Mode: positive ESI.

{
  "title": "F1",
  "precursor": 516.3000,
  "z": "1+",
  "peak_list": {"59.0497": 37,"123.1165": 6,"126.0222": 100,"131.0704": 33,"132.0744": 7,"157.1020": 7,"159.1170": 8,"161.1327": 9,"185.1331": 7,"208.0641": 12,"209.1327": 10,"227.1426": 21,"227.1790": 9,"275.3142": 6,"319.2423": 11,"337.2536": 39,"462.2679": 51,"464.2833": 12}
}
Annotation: C26H45NO7S, [M+H]+: Taurocholic acid or an isomer (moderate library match). CC(CCC(O)=NCCS(=O)(=O)O)C1CCC2C3C(O)CC4CC(O)CCC4(C)C3CC(O)C12C Ambiguous: taurohyocholic acid (CC(CCC(=O)NCCS(=O)(=O)O)C1CCC2C3C(O)C(O)C4CC(O)CCC4(C)C3CCC12C) fits too. Belongs to Steroids and steroid derivatives. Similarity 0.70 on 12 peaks. RT = 4.6 min.
Annotated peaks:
126.0222 C2H8NO3S+
157.1020 C12H13+
159.1170 C12H15+
161.1327 C12H17+
185.1331 C14H17+
208.0641 C7H14NO4S+
209.1327 C16H17+
227.1426 C16H19O+
227.1790 C17H23+
319.2423 C24H31+
337.2536 C24H33O+
462.2679 C26H40NO4S+ (3 H2O lost)

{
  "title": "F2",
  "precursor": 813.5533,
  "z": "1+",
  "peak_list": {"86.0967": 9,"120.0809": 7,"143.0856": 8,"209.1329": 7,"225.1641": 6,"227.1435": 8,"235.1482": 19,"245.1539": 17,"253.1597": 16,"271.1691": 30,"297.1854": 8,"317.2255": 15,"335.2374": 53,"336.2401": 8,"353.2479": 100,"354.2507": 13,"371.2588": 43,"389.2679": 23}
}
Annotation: The ion is C48H77O10+. Likely class: Steroids and steroid derivatives. Confidence 0.99. RT = 4.5 min.
Possible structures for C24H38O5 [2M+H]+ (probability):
7-Ketodeoxycholic acid, CC(CCC(=O)O)C1CCC2C3C(=O)CC4CC(O)CCC4(C)C3CC(O)C12C (30%)
not listed (70%)
Annotated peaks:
143.0856 C11H11+
209.1329 C16H17+
225.1641 C17H21+
227.1435 C16H19O+
235.1482 C18H19+
245.1539 C16H21O2+
253.1597 C18H21O+
271.1691 C18H23O2+
297.1854 C20H25O2+
317.2255 C24H29+
335.2374 C24H31O+
353.2479 C24H33O2+
371.2588 C24H35O3+
389.2679 C24H37O4+

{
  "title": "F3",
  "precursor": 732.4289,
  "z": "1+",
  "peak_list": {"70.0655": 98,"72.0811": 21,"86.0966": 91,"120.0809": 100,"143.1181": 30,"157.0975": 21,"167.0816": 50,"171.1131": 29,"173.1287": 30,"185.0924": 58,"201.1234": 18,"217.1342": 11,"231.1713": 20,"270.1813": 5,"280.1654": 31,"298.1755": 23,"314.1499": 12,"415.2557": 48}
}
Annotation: C36H58N7O9+; most likely C36H57N7O9 as [M+H]+. No structure assigned. Confidence 0.96. RT = 3.6 min.
Annotated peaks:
70.0655 C4H8N+
72.0811 C4H10N+
86.0966 C5H12N+
120.0809 C8H10N+
143.1181 C7H15N2O+
157.0975 C7H13N2O2+
167.0816 C8H11N2O2+
171.1131 C8H15N2O2+
173.1287 C8H17N2O2+
185.0924 C8H13N2O3+
201.1234 C9H17N2O3+
217.1342 C13H17N2O+
231.1713 C11H23N2O3+
270.1813 C13H24N3O3+
280.1654 C14H22N3O3+
298.1755 C14H24N3O4+
314.1499 C17H20N3O3+
415.2557 C19H35N4O6+

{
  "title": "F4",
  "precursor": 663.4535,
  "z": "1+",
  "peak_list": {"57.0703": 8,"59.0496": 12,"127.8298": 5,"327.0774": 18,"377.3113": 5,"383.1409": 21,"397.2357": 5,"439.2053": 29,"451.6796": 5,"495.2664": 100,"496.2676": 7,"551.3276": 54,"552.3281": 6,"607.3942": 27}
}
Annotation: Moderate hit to Tris(2,4-di-tert-butylphenyl)phosphate, CC(C)(C)c1ccc(OP(=O)(Oc2ccc(C(C)(C)C)cc2C(C)(C)C)Oc2ccc(C(C)(C)C)cc2C(C)(C)C)c(C(C)(C)C)c1; C42H63O4P as [M+H]+. The formula is firmer than the structure. Belongs to Organic acids and derivatives / Organic phosphoric acids and derivatives. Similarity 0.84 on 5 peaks. RT = 10.4 min.
Annotated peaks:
383.1409 C22H24O4P+
439.2053 C26H32O4P+
495.2664 C30H40O4P+
551.3276 C34H48O4P+
607.3942 C38H56O4P+ (C4H8 lost)

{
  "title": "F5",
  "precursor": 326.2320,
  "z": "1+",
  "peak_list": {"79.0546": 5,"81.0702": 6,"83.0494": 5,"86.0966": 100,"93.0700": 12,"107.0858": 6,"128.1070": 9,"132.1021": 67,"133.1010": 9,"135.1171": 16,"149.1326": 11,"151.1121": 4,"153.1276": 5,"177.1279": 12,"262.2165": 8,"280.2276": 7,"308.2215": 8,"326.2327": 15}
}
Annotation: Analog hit: 3-hydroxylauroyl leucine | CCCCCCCCCC(O)CC(=O)NC(CC(C)C)C(=O)O | [M+H]+ | delta -4.0313 | -H4. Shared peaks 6, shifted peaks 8. Likely C18H31NO4, observed as [M+H]+. Probably four fewer hydrogens (two more double bonds or rings); the site is not known. The link is tentative. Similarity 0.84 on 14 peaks. RT = 4.1 min.
Annotated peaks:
79.0546 C6H7+
81.0702 C6H9+
86.0966 C5H12N+
93.0700 C7H9+
107.0858 C8H11+
132.1021 C6H14NO2+
177.1279 C12H17O+
262.2165 C17H28NO+ (CH2O2 + H2O lost)
280.2276 C17H30NO2+ (CH2O2 lost)
308.2215 C18H30NO3+ (H2O lost)
326.2327 C18H32NO4+ precursor

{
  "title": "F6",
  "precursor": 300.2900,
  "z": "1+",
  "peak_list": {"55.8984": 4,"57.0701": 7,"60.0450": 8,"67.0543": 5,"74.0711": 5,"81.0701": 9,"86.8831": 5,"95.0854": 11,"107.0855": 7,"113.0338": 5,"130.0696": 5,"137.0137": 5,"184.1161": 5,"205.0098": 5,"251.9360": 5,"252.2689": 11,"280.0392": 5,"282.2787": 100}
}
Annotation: The ion is C18H38NO2+. Confidence 1.00. RT = 5.7 min.
Possible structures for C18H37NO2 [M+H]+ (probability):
3-dehydro-sphinganine, CCCCCCCCCCCCCCCC(=O)C(N)CO (5%)
CCCCCCCCCCCC(O)CC(=O)NCC(C)C (in silico) (3%)
not listed (92%)
Annotated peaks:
57.0701 C4H9+
60.0450 C2H6NO+
67.0543 C5H7+
81.0701 C6H9+
95.0854 C7H11+
107.0855 C8H11+
252.2689 C17H34N+ (CH4O2 lost)
282.2787 C18H36NO+ (H2O lost)

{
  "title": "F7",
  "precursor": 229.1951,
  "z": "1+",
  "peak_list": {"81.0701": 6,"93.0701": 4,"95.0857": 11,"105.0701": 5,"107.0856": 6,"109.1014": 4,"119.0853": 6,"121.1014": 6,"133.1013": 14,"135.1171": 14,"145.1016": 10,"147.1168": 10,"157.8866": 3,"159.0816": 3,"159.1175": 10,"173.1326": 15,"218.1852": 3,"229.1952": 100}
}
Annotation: The ion is C17H25+. Confidence 0.99. RT = 5.7 min.
Annotated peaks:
81.0701 C6H9+
93.0701 C7H9+
95.0857 C7H11+
105.0701 C8H9+
107.0856 C8H11+
109.1014 C8H13+
119.0853 C9H11+
121.1014 C9H13+
133.1013 C10H13+ (C7H12 lost)
135.1171 C10H15+ (C7H10 lost)
145.1016 C11H13+ (C6H12 lost)
147.1168 C11H15+ (C6H10 lost)
159.1175 C12H15+ (C5H10 lost)
173.1326 C13H17+ (C4H8 lost)
229.1952 C17H25+ precursor

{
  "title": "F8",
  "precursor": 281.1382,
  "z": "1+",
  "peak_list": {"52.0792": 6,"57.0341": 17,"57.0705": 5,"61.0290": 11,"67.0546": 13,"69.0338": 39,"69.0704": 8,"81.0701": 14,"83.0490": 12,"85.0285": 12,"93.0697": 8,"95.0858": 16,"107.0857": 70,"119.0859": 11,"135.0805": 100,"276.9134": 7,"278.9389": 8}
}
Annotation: The ion is C15H21O5+. Confidence 1.00. RT = 5.5 min.
Possible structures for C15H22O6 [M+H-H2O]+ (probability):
Cc1ccc(C2OC(CO)C(O)C(C(O)CO)O2)cc1C (27%)
Cc1ccc(C2OCC(O)C(C(O)C(O)CO)O2)cc1C (9%)
Cc1ccc(C2OCC(O)C(C(O)C(O)CO)O2)c(C)c1 (7%)
not listed (57%)
Annotated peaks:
57.0341 C3H5O+
57.0705 C4H9+
61.0290 C2H5O2+
67.0546 C5H7+
69.0338 C4H5O+
69.0704 C5H9+
81.0701 C6H9+
83.0490 C5H7O+
85.0285 C4H5O2+
93.0697 C7H9+
95.0858 C7H11+
107.0857 C8H11+
119.0859 C9H11+
135.0805 C9H11O+

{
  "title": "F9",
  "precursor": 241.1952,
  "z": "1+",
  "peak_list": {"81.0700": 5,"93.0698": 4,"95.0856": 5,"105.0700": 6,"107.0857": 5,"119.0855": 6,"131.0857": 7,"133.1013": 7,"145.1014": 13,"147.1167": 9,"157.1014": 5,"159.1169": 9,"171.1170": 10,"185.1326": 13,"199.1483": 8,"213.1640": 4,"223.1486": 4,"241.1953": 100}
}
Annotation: The ion is C18H25+. Confidence 0.99. RT = 4.9 min.
Annotated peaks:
81.0700 C6H9+
93.0698 C7H9+
95.0856 C7H11+
105.0700 C8H9+
107.0857 C8H11+
119.0855 C9H11+
131.0857 C10H11+
133.1013 C10H13+
145.1014 C11H13+ (C7H12 lost)
147.1167 C11H15+ (C7H10 lost)
157.1014 C12H13+ (C6H12 lost)
159.1169 C12H15+ (C6H10 lost)
171.1170 C13H15+ (C5H10 lost)
185.1326 C14H17+ (C4H8 lost)
199.1483 C15H19+ (C3H6 lost)
213.1640 C16H21+ (C2H4 lost)
241.1953 C18H25+ precursor

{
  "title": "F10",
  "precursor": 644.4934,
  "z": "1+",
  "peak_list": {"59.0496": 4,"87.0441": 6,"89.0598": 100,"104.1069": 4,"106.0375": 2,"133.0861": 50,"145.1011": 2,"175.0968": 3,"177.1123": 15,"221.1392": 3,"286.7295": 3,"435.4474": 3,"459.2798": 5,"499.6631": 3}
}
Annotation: C32H70NO11+; most likely C32H66O11 as [M+NH4]+. No structure assigned. Likely class: Organooxygen compounds. Confidence 0.88. RT = 6.8 min.
Possible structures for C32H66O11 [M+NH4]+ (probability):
CCCCCCCCCCCCOCCOCCOCCOCCOCCOCCOCCOCCOCCOCCO (37%)
CC(C)CC(C)CC(CC(C)C)OCCOCCOCCOCCOCCOCCOCCOCCOCCOCCO (6%)
CCCCCCCCCCC(C)OCCOCCOCCOCCOCCOCCOCCOCCOCCOCCO (in silico) (4%)
not listed (53%)
Annotated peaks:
59.0496 C3H7O+
87.0441 C4H7O2+
89.0598 C4H9O2+
133.0861 C6H13O3+
177.1123 C8H17O4+
459.2798 C20H43O11+

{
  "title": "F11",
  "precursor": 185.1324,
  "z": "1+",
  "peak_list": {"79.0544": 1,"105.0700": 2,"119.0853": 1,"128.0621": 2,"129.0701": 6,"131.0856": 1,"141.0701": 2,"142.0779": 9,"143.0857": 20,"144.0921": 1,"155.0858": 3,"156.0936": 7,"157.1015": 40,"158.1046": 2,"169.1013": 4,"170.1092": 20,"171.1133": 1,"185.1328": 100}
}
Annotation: The ion is C14H17+. Confidence 1.00. RT = 4.9 min.
Annotated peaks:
105.0700 C8H9+ (C6H8 lost)
129.0701 C10H9+ (C4H8 lost)
141.0701 C11H9+ (C3H8 lost)
142.0779 C11H10+•
143.0857 C11H11+ (C3H6 lost)
155.0858 C12H11+ (C2H6 lost)
156.0936 C12H12+•
157.1015 C12H13+ (C2H4 lost)
169.1013 C13H13+ (CH4 lost)
170.1092 C13H14+•
185.1328 C14H17+ precursor

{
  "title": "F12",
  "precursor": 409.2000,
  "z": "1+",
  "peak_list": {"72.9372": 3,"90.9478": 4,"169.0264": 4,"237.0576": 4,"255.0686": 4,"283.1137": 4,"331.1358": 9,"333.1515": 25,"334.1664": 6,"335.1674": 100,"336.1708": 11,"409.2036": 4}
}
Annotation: No confident match or formula. RT = 7.3 min

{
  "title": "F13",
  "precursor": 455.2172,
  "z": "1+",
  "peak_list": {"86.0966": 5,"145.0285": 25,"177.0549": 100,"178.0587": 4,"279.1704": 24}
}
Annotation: C25H31N2O6+; most likely C25H30N2O6 as [M+H]+. No structure assigned. Likely class: Cinnamic acids and derivatives. Confidence 1.00. RT = 3.8 min.
Possible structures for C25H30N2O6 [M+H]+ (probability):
COc1cc(C=CC(=O)NCCCCCNC(=O)C=Cc2ccc(O)c(OC)c2)ccc1O (in silico) (21%)
not listed (79%)
Annotated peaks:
86.0966 C5H12N+
145.0285 C9H5O2+
177.0549 C10H9O3+
279.1704 C15H23N2O3+

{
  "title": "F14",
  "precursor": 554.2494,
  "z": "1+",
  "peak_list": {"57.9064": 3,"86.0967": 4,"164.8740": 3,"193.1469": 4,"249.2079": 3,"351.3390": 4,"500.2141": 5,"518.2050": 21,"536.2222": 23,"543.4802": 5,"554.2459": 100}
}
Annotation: No annotation. RT = 4.6 min

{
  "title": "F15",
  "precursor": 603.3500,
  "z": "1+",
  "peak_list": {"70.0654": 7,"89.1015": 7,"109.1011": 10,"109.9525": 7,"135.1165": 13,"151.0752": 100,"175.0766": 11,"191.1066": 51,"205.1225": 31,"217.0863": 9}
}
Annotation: The ion is C34H51O9+. Confidence 0.92. RT = 5.6 min.
Annotated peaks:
109.1011 C8H13+
135.1165 C10H15+
151.0752 C9H11O2+
191.1066 C12H15O2+
205.1225 C13H17O2+
217.0863 C13H13O3+

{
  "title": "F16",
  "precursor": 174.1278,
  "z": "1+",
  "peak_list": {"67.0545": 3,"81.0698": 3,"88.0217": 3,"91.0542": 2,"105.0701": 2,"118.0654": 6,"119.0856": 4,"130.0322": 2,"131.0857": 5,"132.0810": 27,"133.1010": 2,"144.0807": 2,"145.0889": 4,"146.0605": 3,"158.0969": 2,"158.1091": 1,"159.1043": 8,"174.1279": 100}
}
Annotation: [M+H]+ of C12H15N. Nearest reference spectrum 2,2,4-Trimethyl-1,2-dihydroquinoline, CC1=CC(C)(C)Nc2ccccc21; the fit is partial, so an isomer is as likely. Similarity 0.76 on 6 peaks. RT = 4.4 min.
Annotated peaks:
118.0654 C8H8N+ (C4H8 lost)
132.0810 C9H10N+ (C3H6 lost)
144.0807 C10H10N+ (C2H6 lost)
145.0889 C10H11N+•
158.0969 C11H12N+ (CH4 lost)
159.1043 C11H13N+•
174.1279 C12H16N+ precursor

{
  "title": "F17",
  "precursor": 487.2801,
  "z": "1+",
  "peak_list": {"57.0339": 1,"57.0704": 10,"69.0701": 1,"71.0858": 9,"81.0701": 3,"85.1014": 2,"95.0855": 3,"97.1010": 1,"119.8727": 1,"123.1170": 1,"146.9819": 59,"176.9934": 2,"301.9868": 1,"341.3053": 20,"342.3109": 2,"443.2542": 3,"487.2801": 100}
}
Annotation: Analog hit: LPA 18:0 | [M+Na]+ | delta +26.0157 | +C2H2. (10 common, 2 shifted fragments) So [M+Na]+ of C23H45O7P. Treat the relationship as a lead only. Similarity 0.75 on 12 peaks. RT = 6.8 min.
Annotated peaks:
57.0339 C3H5O+
57.0704 C4H9+
69.0701 C5H9+
71.0858 C5H11+
81.0701 C6H9+
85.1014 C6H13+
95.0855 C7H11+
97.1010 C7H13+
123.1170 C9H15+
146.9819 C2H5NaO4P+
176.9934 C3H7NaO5P+
341.3053 C21H41O3+
443.2542 C21H41NaO6P+ (C2H4O lost)
487.2801 C23H45NaO7P+ precursor

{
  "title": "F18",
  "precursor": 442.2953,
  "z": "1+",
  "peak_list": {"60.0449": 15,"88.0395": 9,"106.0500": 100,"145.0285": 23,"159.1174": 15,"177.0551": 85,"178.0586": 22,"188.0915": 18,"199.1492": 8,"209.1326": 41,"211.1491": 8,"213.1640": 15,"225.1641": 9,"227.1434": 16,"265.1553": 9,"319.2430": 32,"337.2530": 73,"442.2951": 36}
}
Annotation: Best ion formula, uncertain: C27H40NO4+. Confidence 0.71. RT = 4.3 min.
Annotated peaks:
60.0449 C2H6NO+
88.0395 C3H6NO2+
106.0500 C3H8NO3+
145.0285 C9H5O2+
159.1174 C12H15+
177.0551 C10H9O3+
188.0915 C8H14NO4+
199.1492 C15H19+
209.1326 C16H17+
211.1491 C16H19+
213.1640 C16H21+
225.1641 C17H21+
227.1434 C16H19O+
319.2430 C24H31+
337.2530 C24H33O+
442.2951 C27H40NO4+ precursor

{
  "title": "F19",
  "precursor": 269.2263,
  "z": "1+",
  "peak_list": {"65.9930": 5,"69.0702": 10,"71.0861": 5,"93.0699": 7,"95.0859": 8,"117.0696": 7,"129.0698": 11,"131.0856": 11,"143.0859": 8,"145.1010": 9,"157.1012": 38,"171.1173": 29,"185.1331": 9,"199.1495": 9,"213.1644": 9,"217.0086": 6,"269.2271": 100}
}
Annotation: The ion is C20H29+. Confidence 1.00. RT = 7.3 min.
Annotated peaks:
69.0702 C5H9+
71.0861 C5H11+
93.0699 C7H9+
95.0859 C7H11+
117.0696 C9H9+
129.0698 C10H9+
131.0856 C10H11+
143.0859 C11H11+
145.1010 C11H13+
157.1012 C12H13+
171.1173 C13H15+ (C7H14 lost)
185.1331 C14H17+ (C6H12 lost)
213.1644 C16H21+ (C4H8 lost)
269.2271 C20H29+ precursor

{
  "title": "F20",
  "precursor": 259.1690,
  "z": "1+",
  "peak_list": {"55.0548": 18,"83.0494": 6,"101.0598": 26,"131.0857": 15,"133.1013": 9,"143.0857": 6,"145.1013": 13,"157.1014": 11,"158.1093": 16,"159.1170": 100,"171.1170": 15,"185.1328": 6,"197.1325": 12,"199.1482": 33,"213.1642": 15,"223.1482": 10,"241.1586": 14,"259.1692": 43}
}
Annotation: The ion is C17H23O2+. Confidence 0.99. RT = 4.9 min.
Annotated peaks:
55.0548 C4H7+
83.0494 C5H7O+
101.0598 C5H9O2+
131.0857 C10H11+
133.1013 C10H13+
143.0857 C11H11+
145.1013 C11H13+
157.1014 C12H13+
158.1093 C12H14+•
159.1170 C12H15+
171.1170 C13H15+ (C4H8O2 lost)
185.1328 C14H17+ (C3H6O2 lost)
197.1325 C15H17+ (C2H6O2 lost)
199.1482 C15H19+ (C2H4O2 lost)
213.1642 C16H21+ (CH2O2 lost)
223.1482 C17H19+ (2 H2O lost)
241.1586 C17H21O+ (H2O lost)
259.1692 C17H23O2+ precursor

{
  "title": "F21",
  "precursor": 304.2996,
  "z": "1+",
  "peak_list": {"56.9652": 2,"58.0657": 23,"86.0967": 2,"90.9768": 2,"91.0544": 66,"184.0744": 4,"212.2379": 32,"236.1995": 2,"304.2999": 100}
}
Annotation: The ion is C21H38N+. Confidence 1.00. RT = 6.0 min.
Annotated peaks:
58.0657 C3H8N+
91.0544 C7H7+
212.2379 C14H30N+ (C7H8 lost)
304.2999 C21H38N+ precursor

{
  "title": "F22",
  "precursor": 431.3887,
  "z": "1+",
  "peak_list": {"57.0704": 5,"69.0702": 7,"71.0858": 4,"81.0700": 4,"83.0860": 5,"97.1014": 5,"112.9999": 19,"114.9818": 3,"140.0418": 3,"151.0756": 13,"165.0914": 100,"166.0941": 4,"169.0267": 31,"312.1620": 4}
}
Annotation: The ion is C29H51O2+. Likely class: Prenol lipids. Confidence 1.00. RT = 7.4 min.
Possible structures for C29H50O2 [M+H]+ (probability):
alpha-Tocopherol, Cc1c(C)c2c(c(C)c1O)CCC(C)(CCCC(C)CCCC(C)CCCC(C)C)O2 (8%)
CCc1c(O)cc(C)c2c1CCC(C)(CCCC(C)CCCC(C)CCCC(C)C)O2 (4%)
CC1=C(C)C(=O)C(CCC(C)(C)CCCC(C)CCCC(C)CCCC(C)C)=CC1=O (in silico) (3%)
not listed (85%)
Annotated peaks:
57.0704 C4H9+
69.0702 C5H9+
71.0858 C5H11+
81.0700 C6H9+
83.0860 C6H11+
97.1014 C7H13+
151.0756 C9H11O2+
165.0914 C10H13O2+

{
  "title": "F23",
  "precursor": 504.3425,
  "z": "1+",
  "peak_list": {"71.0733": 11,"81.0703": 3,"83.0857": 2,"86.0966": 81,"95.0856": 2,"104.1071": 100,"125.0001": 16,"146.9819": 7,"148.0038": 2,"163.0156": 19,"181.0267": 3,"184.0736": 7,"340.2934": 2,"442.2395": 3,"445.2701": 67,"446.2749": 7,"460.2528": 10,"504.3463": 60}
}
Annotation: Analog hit: LPC O-18:0 | [M+Na]+ | delta -28.0313 | -C2H4. 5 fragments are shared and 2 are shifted. Formula C24H52NO6P, [M+Na]+. Suggests C2H4 fewer (chain two carbons shorter). The link is tentative. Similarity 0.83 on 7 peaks. RT = 6.3 min.
Annotated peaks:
86.0966 C5H12N+
104.1071 C5H14NO+
146.9819 C2H5NaO4P+
445.2701 C21H43NaO6P+ (C3H9N lost)
504.3463 C24H52NNaO6P+ precursor

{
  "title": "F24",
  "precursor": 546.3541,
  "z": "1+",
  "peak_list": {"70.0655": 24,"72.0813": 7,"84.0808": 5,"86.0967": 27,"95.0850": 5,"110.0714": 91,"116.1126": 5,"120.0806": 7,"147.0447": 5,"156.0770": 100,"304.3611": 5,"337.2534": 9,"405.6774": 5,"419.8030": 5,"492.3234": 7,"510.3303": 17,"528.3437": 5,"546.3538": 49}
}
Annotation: Level 3: C30H47N3O6 | [M+H]+ | His-CA or isomer | CC(CCC(=O)NC(Cc1c[nH]cn1)C(=O)O)C1CCC2C3C(O)CC4CC(O)CCC4(C)C3CC(O)C12C The isomer His-bMCA (CC(CCC(=O)NC(Cc1c[nH]cn1)C(=O)O)C1CCC2C3C(O)C(O)C4CC(O)CCC4(C)C3CCC12C) fits about as well. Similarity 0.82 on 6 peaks. RT = 4.0 min.
Annotated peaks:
70.0655 C4H8N+
72.0813 C4H10N+
86.0967 C5H12N+
110.0714 C5H8N3+
120.0806 C8H10N+
156.0770 C6H10N3O2+
337.2534 C24H33O+
492.3234 C30H42N3O3+ (3 H2O lost)
528.3437 C30H46N3O5+ (H2O lost)
546.3538 C30H48N3O6+ precursor

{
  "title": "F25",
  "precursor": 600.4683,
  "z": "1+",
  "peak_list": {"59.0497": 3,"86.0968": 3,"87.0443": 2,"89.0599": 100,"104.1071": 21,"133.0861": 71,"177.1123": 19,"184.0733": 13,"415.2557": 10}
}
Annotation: The ion is C30H66NO10+. Likely class: Organooxygen compounds. Confidence 1.00. RT = 6.9 min.
Annotated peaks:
89.0599 C4H9O2+
133.0861 C6H13O3+
177.1123 C8H17O4+
184.0733 C9H12O4+•
415.2557 C18H39O10+

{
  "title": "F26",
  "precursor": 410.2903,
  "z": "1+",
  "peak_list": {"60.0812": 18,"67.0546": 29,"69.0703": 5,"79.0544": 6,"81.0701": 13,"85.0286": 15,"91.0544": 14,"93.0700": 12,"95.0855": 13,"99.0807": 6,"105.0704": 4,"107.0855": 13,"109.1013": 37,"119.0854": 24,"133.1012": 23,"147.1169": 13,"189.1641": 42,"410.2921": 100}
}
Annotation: The ion is C23H40NO5+. Confidence 0.98. RT = 5.1 min.
Annotated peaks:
60.0812 C3H10N+
67.0546 C5H7+
69.0703 C5H9+
79.0544 C6H7+
81.0701 C6H9+
85.0286 C4H5O2+
91.0544 C7H7+
93.0700 C7H9+
95.0855 C7H11+
99.0807 C6H11O+
105.0704 C8H9+
107.0855 C8H11+
109.1013 C8H13+
119.0854 C9H11+
133.1012 C10H13+
147.1169 C11H15+
189.1641 C14H21+
410.2921 C23H40NO5+ precursor

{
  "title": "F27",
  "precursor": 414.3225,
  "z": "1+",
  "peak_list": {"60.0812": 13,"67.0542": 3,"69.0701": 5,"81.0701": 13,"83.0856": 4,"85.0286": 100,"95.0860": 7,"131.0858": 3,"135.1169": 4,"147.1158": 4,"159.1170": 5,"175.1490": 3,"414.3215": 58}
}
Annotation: Level 3: CAR 16:1;O | C23H43NO5 | [M+H]+. The places of the oxygens and of any double bond are not determined. RT = 4.7 min.
Annotated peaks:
60.0812 C3H10N+
69.0701 C5H9+
81.0701 C6H9+
83.0856 C6H11+
85.0286 C4H5O2+
95.0860 C7H11+
159.1170 C12H15+
414.3215 C23H44NO5+ precursor

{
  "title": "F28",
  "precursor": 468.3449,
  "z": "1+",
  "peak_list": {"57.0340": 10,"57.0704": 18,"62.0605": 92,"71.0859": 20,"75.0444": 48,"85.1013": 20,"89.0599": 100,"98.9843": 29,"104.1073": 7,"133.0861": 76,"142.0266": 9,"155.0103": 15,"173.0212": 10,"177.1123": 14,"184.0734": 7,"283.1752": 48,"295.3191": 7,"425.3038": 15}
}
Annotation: The ion is C23H51NO6P+. Confidence 1.00. RT = 6.9 min.
Annotated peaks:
57.0340 C3H5O+
57.0704 C4H9+
62.0605 C2H8NO+
71.0859 C5H11+
75.0444 C3H7O2+
85.1013 C6H13+
98.9843 H4O4P+
104.1073 C5H14NO+
142.0266 C2H9NO4P+
155.0103 C3H8O5P+
173.0212 C3H10O6P+
184.0734 C5H15NO4P+
425.3038 C21H46O6P+ (C2H5N lost)

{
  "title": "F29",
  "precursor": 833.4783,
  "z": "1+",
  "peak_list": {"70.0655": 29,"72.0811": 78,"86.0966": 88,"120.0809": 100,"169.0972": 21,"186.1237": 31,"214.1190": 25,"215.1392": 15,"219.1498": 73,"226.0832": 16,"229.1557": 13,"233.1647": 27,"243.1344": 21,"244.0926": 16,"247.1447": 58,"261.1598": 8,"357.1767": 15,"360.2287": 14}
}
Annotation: C40H65N8O11+; most likely C40H64N8O11 as [M+H]+. No structure assigned. Confidence 0.90. RT = 3.7 min.
Annotated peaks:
70.0655 C4H8N+
72.0811 C4H10N+
86.0966 C5H12N+
120.0809 C8H10N+
169.0972 C8H13N2O2+
186.1237 C8H16N3O2+
214.1190 C9H16N3O3+
215.1392 C10H19N2O3+
219.1498 C13H19N2O+
229.1557 C11H21N2O3+
233.1647 C14H21N2O+
243.1344 C11H19N2O4+
244.0926 C9H14N3O5+
247.1447 C14H19N2O2+
261.1598 C15H21N2O2+
360.2287 C20H30N3O3+

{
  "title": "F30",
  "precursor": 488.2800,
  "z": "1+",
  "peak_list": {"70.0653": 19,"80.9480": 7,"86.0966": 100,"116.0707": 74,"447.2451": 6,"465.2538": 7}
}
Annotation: The ion is C26H43NNaO4S+. Another ion of the same compound would help confirm this. Confidence 0.94. RT = 5.1 min.
Annotated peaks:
70.0653 C4H8N+
86.0966 C5H12N+
116.0707 C5H10NO2+

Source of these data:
Organism or sample type: Mus musculus
Instrument: Q Exactive
Extract: methanol-water (1:1)
Method: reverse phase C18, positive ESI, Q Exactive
Dataset: ABX 3D Mouse Plates 1-16
Tags: 3DMouse
Accession: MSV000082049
